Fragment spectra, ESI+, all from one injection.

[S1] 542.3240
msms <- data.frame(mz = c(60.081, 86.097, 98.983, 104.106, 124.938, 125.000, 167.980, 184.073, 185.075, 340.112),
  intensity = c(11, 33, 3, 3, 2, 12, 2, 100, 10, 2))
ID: LPC 20:5, C28H48NO7P, [M+H]+; lysophosphatidylcholine by its class-specific fragments. tR 1.1 min.
Peak assignments: m/z 125.000 C2H6O4P+; m/z 86.097 C5H12N+; m/z 60.081 C3H10N+

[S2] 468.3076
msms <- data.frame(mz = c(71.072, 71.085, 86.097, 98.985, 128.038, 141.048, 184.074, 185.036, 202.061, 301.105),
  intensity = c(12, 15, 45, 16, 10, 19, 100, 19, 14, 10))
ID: Level 3: LPC 14:0 | C22H46NO7P | [M+H]+. Branching and the place of the chain on the backbone are not determined. tR 1.0 min.
Peak assignments: m/z 185.036 C8H10O3P+; m/z 86.097 C5H12N+; m/z 71.085 C5H11+

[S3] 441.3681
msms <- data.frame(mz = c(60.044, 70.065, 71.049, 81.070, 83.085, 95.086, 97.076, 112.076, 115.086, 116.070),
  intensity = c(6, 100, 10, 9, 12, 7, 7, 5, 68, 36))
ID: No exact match. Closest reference: Ornithine-C20:0, CCCCCCCCCCCCCCCCCCCC(=O)NC(CCCN)C(=O)O ([M+H]+ 427.3894), shifted by +13.9793 (+O -H2). Ion C25H49N2O4+, neutral C25H48N2O4. Suggests CH2 oxidized to a carbonyl. Treat the relationship as a lead only. tR 1.5 min.
Peak assignments: m/z 116.070 C5H10NO2+; m/z 115.086 C5H11N2O+; m/z 97.076 C5H9N2+; m/z 95.086 C7H11+; m/z 83.085 C6H11+; m/z 81.070 C6H9+; m/z 71.049 C4H7O+; m/z 70.065 C4H8N+

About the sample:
Organism or sample type: Tunicata
Mass spectrometer: 6545 Q-TOF LC/MS
Preparation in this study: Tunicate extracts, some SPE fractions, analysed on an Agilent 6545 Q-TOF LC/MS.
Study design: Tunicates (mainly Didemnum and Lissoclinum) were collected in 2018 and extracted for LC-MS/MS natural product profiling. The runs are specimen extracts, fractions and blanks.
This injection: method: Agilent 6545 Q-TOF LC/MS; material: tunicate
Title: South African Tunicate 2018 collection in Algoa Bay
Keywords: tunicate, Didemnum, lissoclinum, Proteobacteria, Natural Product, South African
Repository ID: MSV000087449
